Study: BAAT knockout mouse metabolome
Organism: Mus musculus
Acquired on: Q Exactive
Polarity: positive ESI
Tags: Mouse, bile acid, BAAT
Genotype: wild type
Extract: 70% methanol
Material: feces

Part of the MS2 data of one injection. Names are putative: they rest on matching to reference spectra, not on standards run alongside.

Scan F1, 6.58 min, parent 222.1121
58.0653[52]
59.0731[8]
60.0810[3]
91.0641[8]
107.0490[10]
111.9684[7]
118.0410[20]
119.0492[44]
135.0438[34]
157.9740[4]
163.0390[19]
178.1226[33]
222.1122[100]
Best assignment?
Composition C12H16NO3+; not identified further.
Peak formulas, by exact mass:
58.0653 = C3H8N+ (loss of C9H8O3)
60.0810 = C3H10N+ (loss of C9H6O3)
107.0490 = C7H7O+ (loss of C5H9NO2)
118.0410 = C8H6O+•
119.0492 = C8H7O+ (loss of C4H9NO2)
135.0438 = C8H7O2+ (loss of C4H9NO)
163.0390 = C9H7O3+ (loss of C3H9N)
178.1226 = C11H16NO+ (loss of CO2)
222.1122 = C12H16NO3+ (precursor)

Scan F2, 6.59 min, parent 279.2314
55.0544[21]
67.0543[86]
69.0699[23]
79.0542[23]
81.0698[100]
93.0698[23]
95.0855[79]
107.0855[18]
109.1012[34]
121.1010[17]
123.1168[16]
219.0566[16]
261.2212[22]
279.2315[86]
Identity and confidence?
Composition C18H31O2+; not identified further.
Peak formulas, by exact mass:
55.0544 = C4H7+
67.0543 = C5H7+
69.0699 = C5H9+
79.0542 = C6H7+
81.0698 = C6H9+ (loss of C12H22O2)
93.0698 = C7H9+ (loss of C11H22O2)
95.0855 = C7H11+ (loss of C11H20O2)
107.0855 = C8H11+ (loss of C10H20O2)
109.1012 = C8H13+ (loss of C10H18O2)
121.1010 = C9H13+ (loss of C9H18O2)
123.1168 = C9H15+ (loss of C9H16O2)
261.2212 = C18H29O+ (loss of H2O)
279.2315 = C18H31O2+ (precursor)

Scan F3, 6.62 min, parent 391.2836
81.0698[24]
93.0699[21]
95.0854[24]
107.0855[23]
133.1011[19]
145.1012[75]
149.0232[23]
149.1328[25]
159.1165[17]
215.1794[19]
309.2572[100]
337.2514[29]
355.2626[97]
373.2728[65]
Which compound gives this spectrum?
[M+H]+, C24H38O4, CC(CCC(=O)O)C1CCC2C3CCC4CC(O)CCC4(C)C3CC(=O)C12C, 12-Ketolithocholic acid [level 2].
Peak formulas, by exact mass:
81.0698 = C6H9+
93.0699 = C7H9+
95.0854 = C7H11+
107.0855 = C8H11+
133.1011 = C10H13+
145.1012 = C11H13+
149.1328 = C11H17+
159.1165 = C12H15+
215.1794 = C16H23+ (loss of C8H16O4)
309.2572 = C23H33+ (loss of CH6O4)
337.2514 = C24H33O+ (loss of 3 H2O)
355.2626 = C24H35O2+ (loss of 2 H2O)
373.2728 = C24H37O3+ (loss of H2O)

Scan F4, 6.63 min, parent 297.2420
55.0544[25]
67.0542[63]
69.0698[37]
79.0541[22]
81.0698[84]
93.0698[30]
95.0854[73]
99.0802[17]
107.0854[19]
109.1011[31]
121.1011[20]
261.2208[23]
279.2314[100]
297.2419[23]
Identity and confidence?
Composition C18H33O3+; not identified further.
Peak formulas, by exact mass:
55.0544 = C4H7+
67.0542 = C5H7+
69.0698 = C5H9+
79.0541 = C6H7+
81.0698 = C6H9+
93.0698 = C7H9+
95.0854 = C7H11+
99.0802 = C6H11O+ (loss of C12H22O2)
107.0854 = C8H11+ (loss of C10H22O3)
109.1011 = C8H13+ (loss of C10H20O3)
121.1011 = C9H13+ (loss of C9H20O3)
261.2208 = C18H29O+ (loss of 2 H2O)
279.2314 = C18H31O2+ (loss of H2O)
297.2419 = C18H33O3+ (precursor)

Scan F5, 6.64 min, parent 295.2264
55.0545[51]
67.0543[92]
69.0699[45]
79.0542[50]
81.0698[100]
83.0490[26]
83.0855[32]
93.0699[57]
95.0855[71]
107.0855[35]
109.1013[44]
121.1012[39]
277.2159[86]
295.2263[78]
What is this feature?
Composition C18H31O3+; not identified further.
Peak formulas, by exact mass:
55.0545 = C4H7+
67.0543 = C5H7+
69.0699 = C5H9+
79.0542 = C6H7+
81.0698 = C6H9+
83.0490 = C5H7O+
83.0855 = C6H11+
93.0699 = C7H9+
95.0855 = C7H11+
107.0855 = C8H11+ (loss of C10H20O3)
109.1013 = C8H13+ (loss of C10H18O3)
121.1012 = C9H13+ (loss of C9H18O3)
277.2159 = C18H29O2+ (loss of H2O)
295.2263 = C18H31O3+ (precursor)

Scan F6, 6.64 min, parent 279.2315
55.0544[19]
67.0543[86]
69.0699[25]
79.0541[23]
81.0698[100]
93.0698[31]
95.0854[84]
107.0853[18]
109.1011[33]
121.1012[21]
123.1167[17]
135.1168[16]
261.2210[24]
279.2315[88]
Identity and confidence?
Composition C18H31O2+; not identified further.
Peak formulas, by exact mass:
55.0544 = C4H7+
67.0543 = C5H7+
69.0699 = C5H9+
79.0541 = C6H7+
81.0698 = C6H9+ (loss of C12H22O2)
93.0698 = C7H9+ (loss of C11H22O2)
95.0854 = C7H11+ (loss of C11H20O2)
107.0853 = C8H11+ (loss of C10H20O2)
109.1011 = C8H13+ (loss of C10H18O2)
121.1012 = C9H13+ (loss of C9H18O2)
123.1167 = C9H15+ (loss of C9H16O2)
135.1168 = C10H15+ (loss of C8H16O2)
261.2210 = C18H29O+ (loss of H2O)
279.2315 = C18H31O2+ (precursor)

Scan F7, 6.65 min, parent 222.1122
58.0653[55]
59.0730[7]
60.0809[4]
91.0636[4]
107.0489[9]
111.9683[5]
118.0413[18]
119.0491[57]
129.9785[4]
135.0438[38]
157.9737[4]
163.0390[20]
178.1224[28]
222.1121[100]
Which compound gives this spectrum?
Composition C12H16NO3+; not identified further.
Peak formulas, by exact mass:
58.0653 = C3H8N+ (loss of C9H8O3)
60.0809 = C3H10N+ (loss of C9H6O3)
107.0489 = C7H7O+ (loss of C5H9NO2)
118.0413 = C8H6O+•
119.0491 = C8H7O+ (loss of C4H9NO2)
135.0438 = C8H7O2+ (loss of C4H9NO)
163.0390 = C9H7O3+ (loss of C3H9N)
178.1224 = C11H16NO+ (loss of CO2)
222.1121 = C12H16NO3+ (precursor)

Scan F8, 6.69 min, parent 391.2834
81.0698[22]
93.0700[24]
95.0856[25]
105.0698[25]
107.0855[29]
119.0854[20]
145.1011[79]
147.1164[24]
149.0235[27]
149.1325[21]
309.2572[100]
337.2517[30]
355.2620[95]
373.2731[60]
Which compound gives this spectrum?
[M+H]+ of 12-Ketolithocholic acid (C24H38O4); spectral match. CC(CCC(=O)O)C1CCC2C3CCC4CC(O)CCC4(C)C3CC(=O)C12C.
Peak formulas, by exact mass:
81.0698 = C6H9+
93.0700 = C7H9+
95.0856 = C7H11+
105.0698 = C8H9+
107.0855 = C8H11+
119.0854 = C9H11+
145.1011 = C11H13+
147.1164 = C11H15+
149.1325 = C11H17+
309.2572 = C23H33+ (loss of CH6O4)
337.2517 = C24H33O+ (loss of 3 H2O)
355.2620 = C24H35O2+ (loss of 2 H2O)
373.2731 = C24H37O3+ (loss of H2O)

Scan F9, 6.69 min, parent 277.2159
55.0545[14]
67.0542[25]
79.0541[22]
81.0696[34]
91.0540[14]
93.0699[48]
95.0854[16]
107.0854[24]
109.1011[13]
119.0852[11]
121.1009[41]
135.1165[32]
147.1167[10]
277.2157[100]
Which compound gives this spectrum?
Composition C18H29O2+; not identified further. Likely class: Fatty Acyls.
Peak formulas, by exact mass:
55.0545 = C4H7+
67.0542 = C5H7+
79.0541 = C6H7+ (loss of C12H22O2)
81.0696 = C6H9+ (loss of C12H20O2)
91.0540 = C7H7+ (loss of C11H22O2)
93.0699 = C7H9+ (loss of C11H20O2)
95.0854 = C7H11+ (loss of C11H18O2)
107.0854 = C8H11+ (loss of C10H18O2)
109.1011 = C8H13+ (loss of C10H16O2)
119.0852 = C9H11+ (loss of C9H18O2)
121.1009 = C9H13+ (loss of C9H16O2)
135.1165 = C10H15+ (loss of C8H14O2)
147.1167 = C11H15+ (loss of C7H14O2)
277.2157 = C18H29O2+ (precursor)

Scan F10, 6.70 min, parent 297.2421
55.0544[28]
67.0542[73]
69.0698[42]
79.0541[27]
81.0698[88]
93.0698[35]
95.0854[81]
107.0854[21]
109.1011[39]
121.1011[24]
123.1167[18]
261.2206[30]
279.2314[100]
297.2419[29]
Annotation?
Composition C18H33O3+; not identified further.
Peak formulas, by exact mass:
55.0544 = C4H7+
67.0542 = C5H7+
69.0698 = C5H9+
79.0541 = C6H7+
81.0698 = C6H9+
93.0698 = C7H9+
95.0854 = C7H11+
107.0854 = C8H11+ (loss of C10H22O3)
109.1011 = C8H13+ (loss of C10H20O3)
121.1011 = C9H13+ (loss of C9H20O3)
123.1167 = C9H15+ (loss of C9H18O3)
261.2206 = C18H29O+ (loss of 2 H2O)
279.2314 = C18H31O2+ (loss of H2O)
297.2419 = C18H33O3+ (precursor)

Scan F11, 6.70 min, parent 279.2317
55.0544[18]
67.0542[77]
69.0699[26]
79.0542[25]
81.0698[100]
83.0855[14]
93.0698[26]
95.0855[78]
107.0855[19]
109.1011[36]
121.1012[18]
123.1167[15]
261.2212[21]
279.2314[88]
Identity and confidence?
Composition C18H31O2+; not identified further. Likely class: Fatty Acyls.
Peak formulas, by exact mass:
55.0544 = C4H7+
67.0542 = C5H7+
69.0699 = C5H9+
79.0542 = C6H7+
81.0698 = C6H9+ (loss of C12H22O2)
83.0855 = C6H11+ (loss of C12H20O2)
93.0698 = C7H9+ (loss of C11H22O2)
95.0855 = C7H11+ (loss of C11H20O2)
107.0855 = C8H11+ (loss of C10H20O2)
109.1011 = C8H13+ (loss of C10H18O2)
121.1012 = C9H13+ (loss of C9H18O2)
123.1167 = C9H15+ (loss of C9H16O2)
261.2212 = C18H29O+ (loss of H2O)
279.2314 = C18H31O2+ (precursor)

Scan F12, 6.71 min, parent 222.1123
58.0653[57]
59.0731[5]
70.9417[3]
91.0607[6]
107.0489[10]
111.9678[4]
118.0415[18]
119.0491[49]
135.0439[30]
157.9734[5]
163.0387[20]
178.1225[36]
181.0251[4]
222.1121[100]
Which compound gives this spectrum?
Composition C12H16NO3+; not identified further.
Peak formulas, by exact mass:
58.0653 = C3H8N+ (loss of C9H8O3)
107.0489 = C7H7O+ (loss of C5H9NO2)
118.0415 = C8H6O+•
119.0491 = C8H7O+ (loss of C4H9NO2)
135.0439 = C8H7O2+ (loss of C4H9NO)
163.0387 = C9H7O3+ (loss of C3H9N)
178.1225 = C11H16NO+ (loss of CO2)
222.1121 = C12H16NO3+ (precursor)

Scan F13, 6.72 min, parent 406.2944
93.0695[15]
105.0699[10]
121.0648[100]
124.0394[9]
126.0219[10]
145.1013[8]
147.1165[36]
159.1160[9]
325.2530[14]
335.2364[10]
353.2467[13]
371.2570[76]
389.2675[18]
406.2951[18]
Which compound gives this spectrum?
Composition C24H40NO4+; not identified further. Likely class: Steroids and steroid derivatives.
Peak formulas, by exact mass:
93.0695 = C7H9+
105.0699 = C8H9+
121.0648 = C8H9O+
145.1013 = C11H13+
147.1165 = C11H15+
159.1160 = C12H15+
325.2530 = C23H33O+ (loss of CH7NO3)
335.2364 = C24H31O+ (loss of H9NO3)
353.2467 = C24H33O2+ (loss of 2 H2O + NH3)
371.2570 = C24H35O3+ (loss of H2O + NH3)
389.2675 = C24H37O4+ (loss of NH3)
406.2951 = C24H40NO4+ (precursor)

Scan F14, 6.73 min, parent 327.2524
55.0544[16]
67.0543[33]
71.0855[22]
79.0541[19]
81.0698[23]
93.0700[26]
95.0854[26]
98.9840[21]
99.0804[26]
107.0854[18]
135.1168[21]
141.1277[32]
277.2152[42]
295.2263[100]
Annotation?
Ion C19H35O4+, likely [M+H]+ of C19H34O4; structure open. Likely class: Fatty Acyls.
Candidates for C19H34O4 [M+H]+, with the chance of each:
CCCCCC(=O)CCCC(=O)CCCCCCCC(=O)OC (in silico): 0.12
not listed: 0.88
Peak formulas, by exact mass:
55.0544 = C4H7+
67.0543 = C5H7+
71.0855 = C5H11+
79.0541 = C6H7+
81.0698 = C6H9+
93.0700 = C7H9+
95.0854 = C7H11+
99.0804 = C6H11O+
107.0854 = C8H11+
135.1168 = C10H15+ (loss of C9H20O4)
141.1277 = C9H17O+ (loss of C10H18O3)
277.2152 = C18H29O2+ (loss of CH6O2)
295.2263 = C18H31O3+ (loss of CH4O)

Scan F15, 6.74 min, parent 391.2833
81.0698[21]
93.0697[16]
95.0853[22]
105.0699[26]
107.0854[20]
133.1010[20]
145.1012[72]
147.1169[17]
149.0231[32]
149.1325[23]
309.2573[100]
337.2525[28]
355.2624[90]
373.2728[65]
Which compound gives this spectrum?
Putatively 12-Ketolithocholic acid (C24H38O4, [M+H]+): CC(CCC(=O)O)C1CCC2C3CCC4CC(O)CCC4(C)C3CC(=O)C12C. Class: Lipids and lipid-like molecules / Steroids and steroid derivatives.
Peak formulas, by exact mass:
81.0698 = C6H9+
93.0697 = C7H9+
95.0853 = C7H11+
105.0699 = C8H9+
107.0854 = C8H11+
133.1010 = C10H13+
145.1012 = C11H13+
147.1169 = C11H15+
149.1325 = C11H17+
309.2573 = C23H33+ (loss of CH6O4)
337.2525 = C24H33O+ (loss of 3 H2O)
355.2624 = C24H35O2+ (loss of 2 H2O)
373.2728 = C24H37O3+ (loss of H2O)

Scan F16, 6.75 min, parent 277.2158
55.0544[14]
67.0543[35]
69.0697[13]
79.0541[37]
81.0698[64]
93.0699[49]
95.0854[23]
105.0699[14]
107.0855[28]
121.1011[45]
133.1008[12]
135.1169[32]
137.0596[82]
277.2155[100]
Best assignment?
Composition C18H29O2+; not identified further. Likely class: Fatty Acyls.
Peak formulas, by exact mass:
55.0544 = C4H7+
67.0543 = C5H7+
69.0697 = C5H9+
79.0541 = C6H7+ (loss of C12H22O2)
81.0698 = C6H9+ (loss of C12H20O2)
93.0699 = C7H9+ (loss of C11H20O2)
95.0854 = C7H11+ (loss of C11H18O2)
105.0699 = C8H9+ (loss of C10H20O2)
107.0855 = C8H11+ (loss of C10H18O2)
121.1011 = C9H13+ (loss of C9H16O2)
133.1008 = C10H13+ (loss of C8H16O2)
135.1169 = C10H15+ (loss of C8H14O2)
137.0596 = C8H9O2+ (loss of C10H20)
277.2155 = C18H29O2+ (precursor)

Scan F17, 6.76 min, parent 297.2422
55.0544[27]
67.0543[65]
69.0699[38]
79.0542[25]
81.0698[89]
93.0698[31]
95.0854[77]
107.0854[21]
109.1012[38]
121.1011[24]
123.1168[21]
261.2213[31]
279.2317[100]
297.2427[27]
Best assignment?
Composition C18H33O3+; not identified further.
Peak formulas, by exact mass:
55.0544 = C4H7+
67.0543 = C5H7+
69.0699 = C5H9+
79.0542 = C6H7+
81.0698 = C6H9+
93.0698 = C7H9+
95.0854 = C7H11+
107.0854 = C8H11+ (loss of C10H22O3)
109.1012 = C8H13+ (loss of C10H20O3)
121.1011 = C9H13+ (loss of C9H20O3)
123.1168 = C9H15+ (loss of C9H18O3)
261.2213 = C18H29O+ (loss of 2 H2O)
279.2317 = C18H31O2+ (loss of H2O)
297.2427 = C18H33O3+ (precursor)

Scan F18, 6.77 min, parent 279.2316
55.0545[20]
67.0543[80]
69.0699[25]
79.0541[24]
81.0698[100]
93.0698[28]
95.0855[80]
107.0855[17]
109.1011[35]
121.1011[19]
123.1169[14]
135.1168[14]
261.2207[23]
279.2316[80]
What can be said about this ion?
Composition C18H31O2+; not identified further. Likely class: Fatty Acyls.
Peak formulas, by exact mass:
55.0545 = C4H7+
67.0543 = C5H7+
69.0699 = C5H9+
79.0541 = C6H7+
81.0698 = C6H9+ (loss of C12H22O2)
93.0698 = C7H9+ (loss of C11H22O2)
95.0855 = C7H11+ (loss of C11H20O2)
107.0855 = C8H11+ (loss of C10H20O2)
109.1011 = C8H13+ (loss of C10H18O2)
121.1011 = C9H13+ (loss of C9H18O2)
123.1169 = C9H15+ (loss of C9H16O2)
135.1168 = C10H15+ (loss of C8H16O2)
261.2207 = C18H29O+ (loss of H2O)
279.2316 = C18H31O2+ (precursor)

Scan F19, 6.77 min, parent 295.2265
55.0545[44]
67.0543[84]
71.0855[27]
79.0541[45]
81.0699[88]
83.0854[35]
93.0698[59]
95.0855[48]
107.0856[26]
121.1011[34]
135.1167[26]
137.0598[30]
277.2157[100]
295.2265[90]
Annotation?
Composition C18H31O3+; not identified further.
Peak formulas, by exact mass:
55.0545 = C4H7+
67.0543 = C5H7+
71.0855 = C5H11+
79.0541 = C6H7+
81.0699 = C6H9+
83.0854 = C6H11+
93.0698 = C7H9+
95.0855 = C7H11+
107.0856 = C8H11+ (loss of C10H20O3)
121.1011 = C9H13+ (loss of C9H18O3)
135.1167 = C10H15+ (loss of C8H16O3)
137.0598 = C8H9O2+ (loss of C10H22O)
277.2157 = C18H29O2+ (loss of H2O)
295.2265 = C18H31O3+ (precursor)

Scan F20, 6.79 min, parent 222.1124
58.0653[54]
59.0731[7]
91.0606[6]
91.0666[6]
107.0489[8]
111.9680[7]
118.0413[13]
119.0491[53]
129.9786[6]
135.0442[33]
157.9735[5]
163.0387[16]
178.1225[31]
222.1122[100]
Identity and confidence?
Composition C12H16NO3+; not identified further.
Peak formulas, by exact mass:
58.0653 = C3H8N+ (loss of C9H8O3)
107.0489 = C7H7O+ (loss of C5H9NO2)
118.0413 = C8H6O+•
119.0491 = C8H7O+ (loss of C4H9NO2)
135.0442 = C8H7O2+ (loss of C4H9NO)
163.0387 = C9H7O3+ (loss of C3H9N)
178.1225 = C11H16NO+ (loss of CO2)
222.1122 = C12H16NO3+ (precursor)

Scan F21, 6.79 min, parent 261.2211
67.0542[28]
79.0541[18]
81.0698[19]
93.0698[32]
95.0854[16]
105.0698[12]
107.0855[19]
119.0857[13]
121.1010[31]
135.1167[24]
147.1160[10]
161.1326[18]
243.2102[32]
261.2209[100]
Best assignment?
Composition C18H29O+; not identified further.
Peak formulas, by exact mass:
67.0542 = C5H7+ (loss of C13H22O)
79.0541 = C6H7+ (loss of C12H22O)
81.0698 = C6H9+ (loss of C12H20O)
93.0698 = C7H9+ (loss of C11H20O)
95.0854 = C7H11+ (loss of C11H18O)
105.0698 = C8H9+ (loss of C10H20O)
107.0855 = C8H11+ (loss of C10H18O)
119.0857 = C9H11+ (loss of C9H18O)
121.1010 = C9H13+ (loss of C9H16O)
135.1167 = C10H15+ (loss of C8H14O)
147.1160 = C11H15+ (loss of C7H14O)
161.1326 = C12H17+ (loss of C6H12O)
243.2102 = C18H27+ (loss of H2O)
261.2209 = C18H29O+ (precursor)

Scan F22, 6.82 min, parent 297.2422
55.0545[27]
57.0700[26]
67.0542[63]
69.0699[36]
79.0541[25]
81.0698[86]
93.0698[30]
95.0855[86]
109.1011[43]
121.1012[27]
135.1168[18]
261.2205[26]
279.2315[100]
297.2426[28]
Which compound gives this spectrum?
Composition C18H33O3+; not identified further.
Peak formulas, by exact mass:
55.0545 = C4H7+
57.0700 = C4H9+
67.0542 = C5H7+
69.0699 = C5H9+
79.0541 = C6H7+
81.0698 = C6H9+
93.0698 = C7H9+
95.0855 = C7H11+
109.1011 = C8H13+ (loss of C10H20O3)
121.1012 = C9H13+ (loss of C9H20O3)
135.1168 = C10H15+ (loss of C8H18O3)
261.2205 = C18H29O+ (loss of 2 H2O)
279.2315 = C18H31O2+ (loss of H2O)
297.2426 = C18H33O3+ (precursor)

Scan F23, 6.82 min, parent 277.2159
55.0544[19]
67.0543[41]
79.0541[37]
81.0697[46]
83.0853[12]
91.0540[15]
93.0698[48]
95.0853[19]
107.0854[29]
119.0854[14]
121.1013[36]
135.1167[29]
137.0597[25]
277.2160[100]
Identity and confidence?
Composition C18H29O2+; not identified further.
Peak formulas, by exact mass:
55.0544 = C4H7+
67.0543 = C5H7+
79.0541 = C6H7+ (loss of C12H22O2)
81.0697 = C6H9+ (loss of C12H20O2)
83.0853 = C6H11+ (loss of C12H18O2)
91.0540 = C7H7+ (loss of C11H22O2)
93.0698 = C7H9+ (loss of C11H20O2)
95.0853 = C7H11+ (loss of C11H18O2)
107.0854 = C8H11+ (loss of C10H18O2)
119.0854 = C9H11+ (loss of C9H18O2)
121.1013 = C9H13+ (loss of C9H16O2)
135.1167 = C10H15+ (loss of C8H14O2)
137.0597 = C8H9O2+ (loss of C10H20)
277.2160 = C18H29O2+ (precursor)

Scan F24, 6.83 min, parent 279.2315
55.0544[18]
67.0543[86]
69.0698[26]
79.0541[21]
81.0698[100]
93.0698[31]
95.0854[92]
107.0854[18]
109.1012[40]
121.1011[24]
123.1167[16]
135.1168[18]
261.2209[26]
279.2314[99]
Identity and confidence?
Composition C18H31O2+; not identified further. Likely class: Fatty Acyls.
Peak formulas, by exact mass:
55.0544 = C4H7+
67.0543 = C5H7+
69.0698 = C5H9+
79.0541 = C6H7+
81.0698 = C6H9+ (loss of C12H22O2)
93.0698 = C7H9+ (loss of C11H22O2)
95.0854 = C7H11+ (loss of C11H20O2)
107.0854 = C8H11+ (loss of C10H20O2)
109.1012 = C8H13+ (loss of C10H18O2)
121.1011 = C9H13+ (loss of C9H18O2)
123.1167 = C9H15+ (loss of C9H16O2)
135.1168 = C10H15+ (loss of C8H16O2)
261.2209 = C18H29O+ (loss of H2O)
279.2314 = C18H31O2+ (precursor)

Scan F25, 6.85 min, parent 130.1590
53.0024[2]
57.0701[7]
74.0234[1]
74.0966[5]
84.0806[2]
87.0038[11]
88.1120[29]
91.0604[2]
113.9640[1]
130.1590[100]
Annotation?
Composition C8H20N+; not identified further. Likely class: Organonitrogen compounds. May be an in-source fragment.
Peak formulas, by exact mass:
57.0701 = C4H9+ (loss of C4H11N)
74.0966 = C4H12N+ (loss of C4H8)
88.1120 = C5H14N+ (loss of C3H6)
130.1590 = C8H20N+ (precursor)

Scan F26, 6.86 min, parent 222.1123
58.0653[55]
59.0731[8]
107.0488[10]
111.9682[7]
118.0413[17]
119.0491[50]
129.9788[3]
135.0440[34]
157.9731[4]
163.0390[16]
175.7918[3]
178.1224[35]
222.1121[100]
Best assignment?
Composition C12H16NO3+; not identified further.
Peak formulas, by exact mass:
58.0653 = C3H8N+ (loss of C9H8O3)
107.0488 = C7H7O+ (loss of C5H9NO2)
118.0413 = C8H6O+•
119.0491 = C8H7O+ (loss of C4H9NO2)
135.0440 = C8H7O2+ (loss of C4H9NO)
163.0390 = C9H7O3+ (loss of C3H9N)
178.1224 = C11H16NO+ (loss of CO2)
222.1121 = C12H16NO3+ (precursor)

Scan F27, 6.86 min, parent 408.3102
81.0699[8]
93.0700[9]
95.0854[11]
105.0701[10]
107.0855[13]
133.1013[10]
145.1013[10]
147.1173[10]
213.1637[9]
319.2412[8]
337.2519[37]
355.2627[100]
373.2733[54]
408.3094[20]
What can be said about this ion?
Composition C24H42NO4+; not identified further.
Candidates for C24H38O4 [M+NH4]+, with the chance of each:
Apocholic acid, CC(CCC(=O)O)C1CCC2=C3CCC4CC(O)CCC4(C)C3CC(O)C21C: 0.37
7alpha-hydroxy-3-oxo-5beta-cholan-24-oate, CC(CCC(=O)O)C1CCC2C3C(O)CC4CC(=O)CCC4(C)C3CCC12C: 0.07
not listed: 0.56
Peak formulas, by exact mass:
81.0699 = C6H9+
93.0700 = C7H9+
95.0854 = C7H11+
105.0701 = C8H9+
107.0855 = C8H11+
133.1013 = C10H13+
145.1013 = C11H13+
147.1173 = C11H15+
213.1637 = C16H21+ (loss of C8H21NO4)
319.2412 = C24H31+ (loss of H11NO4)
337.2519 = C24H33O+ (loss of H9NO3)
355.2627 = C24H35O2+ (loss of 2 H2O + NH3)
373.2733 = C24H37O3+ (loss of H2O + NH3)
408.3094 = C24H42NO4+ (precursor)

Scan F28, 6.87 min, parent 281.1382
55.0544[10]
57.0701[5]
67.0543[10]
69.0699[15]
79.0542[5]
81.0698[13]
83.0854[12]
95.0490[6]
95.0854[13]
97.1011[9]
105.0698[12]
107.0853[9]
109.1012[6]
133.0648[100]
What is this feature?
Ion C15H21O5+, likely [M+H]+ of C15H20O5; structure open.
Peak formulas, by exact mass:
55.0544 = C4H7+
57.0701 = C4H9+
67.0543 = C5H7+
69.0699 = C5H9+
79.0542 = C6H7+
81.0698 = C6H9+
83.0854 = C6H11+ (loss of C9H10O5)
95.0490 = C6H7O+ (loss of C9H14O4)
95.0854 = C7H11+ (loss of C8H10O5)
97.1011 = C7H13+ (loss of C8H8O5)
105.0698 = C8H9+ (loss of C7H12O5)
107.0853 = C8H11+ (loss of C7H10O5)
109.1012 = C8H13+ (loss of C7H8O5)
133.0648 = C9H9O+ (loss of C6H12O4)

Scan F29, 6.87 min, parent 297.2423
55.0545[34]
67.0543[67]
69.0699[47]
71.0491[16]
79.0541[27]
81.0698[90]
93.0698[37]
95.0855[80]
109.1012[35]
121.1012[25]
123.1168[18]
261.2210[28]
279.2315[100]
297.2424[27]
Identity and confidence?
Composition C18H33O3+; not identified further.
Peak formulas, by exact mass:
55.0545 = C4H7+
67.0543 = C5H7+
69.0699 = C5H9+
71.0491 = C4H7O+
79.0541 = C6H7+
81.0698 = C6H9+
93.0698 = C7H9+
95.0855 = C7H11+
109.1012 = C8H13+ (loss of C10H20O3)
121.1012 = C9H13+ (loss of C9H20O3)
123.1168 = C9H15+ (loss of C9H18O3)
261.2210 = C18H29O+ (loss of 2 H2O)
279.2315 = C18H31O2+ (loss of H2O)
297.2424 = C18H33O3+ (precursor)

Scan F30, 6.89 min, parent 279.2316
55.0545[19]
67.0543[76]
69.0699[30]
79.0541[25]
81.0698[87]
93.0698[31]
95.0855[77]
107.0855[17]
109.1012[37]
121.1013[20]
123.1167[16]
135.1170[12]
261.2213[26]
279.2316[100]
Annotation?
Composition C18H31O2+; not identified further. Likely class: Fatty Acyls.
Peak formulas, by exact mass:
55.0545 = C4H7+
67.0543 = C5H7+
69.0699 = C5H9+
79.0541 = C6H7+
81.0698 = C6H9+ (loss of C12H22O2)
93.0698 = C7H9+ (loss of C11H22O2)
95.0855 = C7H11+ (loss of C11H20O2)
107.0855 = C8H11+ (loss of C10H20O2)
109.1012 = C8H13+ (loss of C10H18O2)
121.1013 = C9H13+ (loss of C9H18O2)
123.1167 = C9H15+ (loss of C9H16O2)
135.1170 = C10H15+ (loss of C8H16O2)
261.2213 = C18H29O+ (loss of H2O)
279.2316 = C18H31O2+ (precursor)

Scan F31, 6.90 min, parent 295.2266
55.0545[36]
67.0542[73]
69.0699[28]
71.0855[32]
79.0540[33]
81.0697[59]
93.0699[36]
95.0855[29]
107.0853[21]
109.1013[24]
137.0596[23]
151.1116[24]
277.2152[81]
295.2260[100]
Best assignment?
Composition C18H31O3+; not identified further.
Peak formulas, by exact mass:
55.0545 = C4H7+
67.0542 = C5H7+
69.0699 = C5H9+
71.0855 = C5H11+
79.0540 = C6H7+
81.0697 = C6H9+
93.0699 = C7H9+
95.0855 = C7H11+
107.0853 = C8H11+ (loss of C10H20O3)
109.1013 = C8H13+ (loss of C10H18O3)
137.0596 = C8H9O2+ (loss of C10H22O)
151.1116 = C10H15O+ (loss of C8H16O2)
277.2152 = C18H29O2+ (loss of H2O)
295.2260 = C18H31O3+ (precursor)

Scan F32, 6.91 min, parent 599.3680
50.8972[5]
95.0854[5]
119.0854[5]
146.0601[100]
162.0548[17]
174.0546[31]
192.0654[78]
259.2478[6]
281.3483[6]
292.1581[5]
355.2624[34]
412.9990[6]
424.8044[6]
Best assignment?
Ion C34H51N2O7+, likely [M+NH4]+ of C34H47NO7; structure open.
Candidates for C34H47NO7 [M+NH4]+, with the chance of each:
CC(CCC(=O)O)C1CCC2C3C(O)CC4CC(OC(=O)CC5C(=O)Nc6ccccc65)CCC4(C)C3CC(O)C12C (in silico): 0.15
not listed: 0.85
Peak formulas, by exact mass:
95.0854 = C7H11+
119.0854 = C9H11+
146.0601 = C9H8NO+
162.0548 = C9H8NO2+
174.0546 = C10H8NO2+
192.0654 = C10H10NO3+
355.2624 = C24H35O2+

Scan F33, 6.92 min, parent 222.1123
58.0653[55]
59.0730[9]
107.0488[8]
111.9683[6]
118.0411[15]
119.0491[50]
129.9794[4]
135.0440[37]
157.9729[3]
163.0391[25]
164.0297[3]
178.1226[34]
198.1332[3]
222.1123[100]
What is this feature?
Composition C12H16NO3+; not identified further.
Peak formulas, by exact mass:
58.0653 = C3H8N+ (loss of C9H8O3)
107.0488 = C7H7O+ (loss of C5H9NO2)
118.0411 = C8H6O+•
119.0491 = C8H7O+ (loss of C4H9NO2)
135.0440 = C8H7O2+ (loss of C4H9NO)
163.0391 = C9H7O3+ (loss of C3H9N)
178.1226 = C11H16NO+ (loss of CO2)
222.1123 = C12H16NO3+ (precursor)
